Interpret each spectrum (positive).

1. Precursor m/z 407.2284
407.2315 -- 100 (precursor),
213.1240 -- 38 (C10H17N2O3+),
310.1749 -- 18 (C15H24N3O4+ (loss of C5H7NO)),
195.1128 -- 9 (C10H15N2O2+),
126.0549 -- 8 (C6H8NO2+),
116.0704 -- 6 (C5H10NO2+),
98.0619 -- 4 (C5H8NO+),
167.1209 -- 3,
317.1602 -- 3 (C16H21N4O3+ (loss of C4H10O2)),
196.1205 -- 2,
127.0544 -- 2 (C10H7+),
214.1241 -- 2 (C14H16NO+),
332.1195 -- 2,
328.6728 -- 2
Ion C20H31N4O5+, likely [M+H]+ of C20H30N4O5; structure open. Eluted at 37 s.
Chance of each structure for C20H30N4O5 [M+H]+: 22% O=C(O)C1CCCN1C(=O)C1CCCN1C(=O)C1CCCN1C(=O)C1CCCN1 (in silico) | 4% O=C(OC(=O)C1CCCN1C(=O)C1CCCN1)C1CCCN1C(=O)C1CCCN1 | 74% something else

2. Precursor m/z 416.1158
416.1168 -- 100 (precursor),
398.1071 -- 42 (C15H21NNaO10+ (loss of H2O)),
414.2480 -- 17,
338.0956 -- 9,
287.1090 -- 9 (C11H20NaO7+),
112.0872 -- 7,
217.1106 -- 7,
295.0790 -- 7,
316.1805 -- 7,
197.0447 -- 7 (C9H9O5+),
254.9486 -- 7,
99.0826 -- 7,
155.1051 -- 7,
207.0181 -- 7
Ion C15H23NNaO11+, likely [M+Na]+ of C15H23NO11; structure open. Another ion of the same compound would help confirm this. Eluted at 48 s.

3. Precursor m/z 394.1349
358.1151 -- 100 (C15H20NO9+ (loss of 2 H2O)),
316.1044 -- 46 (C13H18NO8+ (loss of C2H6O3)),
376.1247 -- 42 (C15H22NO10+ (loss of H2O)),
196.0614 -- 38 (C9H10NO4+),
179.0341 -- 33 (C9H7O4+),
298.0933 -- 28 (C13H16NO7+ (loss of C2H8O4)),
182.0462 -- 28 (C8H8NO4+),
178.0518 -- 27 (C9H8NO3+),
359.1119 -- 21,
377.1271 -- 17,
334.1129 -- 16 (C13H20NO9+ (loss of C2H4O2)),
136.0382 -- 16 (C7H6NO2+),
150.0541 -- 14 (C8H8NO2+),
238.0730 -- 13
Ion C15H24NO11+, likely [M+H]+ of C15H23NO11; structure open. Eluted at 49 s.
Chance of each structure for C15H23NO11 [M+H]+: 18% CC(=O)NC1C(O)CC(O)(C(=O)O)OC1C(OC(C)=O)C(O)COC(C)=O | 7% CC(=O)NC1C(O)CC(O)(C(=O)O)OC1C(O)C(COC(C)=O)OC(C)=O | 4% CC(=O)NC(C(O)CC(=O)C(=O)O)C(O)C(OC(C)=O)C(O)COC(C)=O | 71% something else

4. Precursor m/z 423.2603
423.2607 -- 100 (precursor),
213.1241 -- 54 (C10H17N2O3+),
211.1450 -- 39 (C11H19N2O2+),
310.1758 -- 30 (C15H24N3O4+),
183.1527 -- 11,
311.1766 -- 8,
308.1988 -- 8 (C16H26N3O3+),
127.0580 -- 5,
86.0963 -- 4 (C5H12N+),
212.1542 -- 4,
195.1172 -- 4 (C15H15+),
116.0677 -- 4,
338.0367 -- 4,
214.1373 -- 3
Ion C21H35N4O5+, likely [M+H]+ of C21H34N4O5; structure open. Class: Polypeptides. Eluted at 110 s.
Chance of each structure for C21H34N4O5 [M+H]+: 12% CC(C)CC(N)C(=O)N1CCCC1C(=O)N1CCCC1C(=O)N1CCCC1C(=O)O (in silico) | 9% CCC(C)C(N)C(=O)N1CCCC1C(=O)N1CCCC1C(=O)N1CCCC1C(=O)O (in silico) | 79% something else

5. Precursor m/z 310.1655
251.0914 -- 100 (C13H15O5+ from *CCOC(=O)C=Cc1cc(OC)c(O)c(OC)c1),
310.1657 -- 23 (precursor),
252.0983 -- 18,
175.0407 -- 12,
207.0676 -- 7,
149.0688 -- 6,
253.0915 -- 5,
237.0707 -- 5,
308.1215 -- 4,
124.8529 -- 4,
164.0458 -- 3,
286.0715 -- 3,
213.0481 -- 3,
223.0171 -- 3
Sinapine, COc1cc(C=CC(=O)OCC[N+](C)(C)C)cc(OC)c1O; C16H24NO5, [M]+. No standard was run. Class: Cinnamic acids and derivatives. Eluted at 136 s.
Chance of each structure for C16H24NO5 [M]+: 91% Sinapine, COc1cc(C=CC(=O)OCC[N+](C)(C)C)cc(OC)c1O | 9% something else

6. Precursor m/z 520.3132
520.3125 -- 100 (precursor),
310.1765 -- 74 (C15H24N3O4+),
407.2310 -- 39,
213.1233 -- 38 (C10H17N2O3+),
211.1455 -- 13 (C11H19N2O2+),
311.1751 -- 12 (C19H23N2O2+),
308.1968 -- 10 (C16H26N3O3+),
183.1491 -- 10 (C10H19N2O+),
126.0525 -- 8,
214.1252 -- 8,
116.0702 -- 6 (C5H10NO2+),
408.2320 -- 6,
195.1165 -- 6 (C15H15+),
167.1198 -- 5 (C9H15N2O+)
Ion C26H42N5O6+, likely [M+H]+ of C26H41N5O6; structure open. Class: Polypeptides. Eluted at 139 s.
Chance of each structure for C26H41N5O6 [M+H]+: 12% CCC(C)C(N)C(=O)N1CCCC1C(=O)N1CCCC1C(=O)N1CCCC1C(=O)N1CCCC1C(=O)O (in silico) | 8% CC(C)CC(N)C(=O)N1CCCC1C(=O)N1CCCC1C(=O)N1CCCC1C(=O)N1CCCC1C(=O)O (in silico) | 80% something else

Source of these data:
Source: Homo sapiens
Acquired on: impact
Method: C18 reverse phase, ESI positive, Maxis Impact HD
Material: feces
Extract: ethanol-water (9:1)
Time: day 12
Clinical group: healthy
Data set: Malawi Legume Study
Accession: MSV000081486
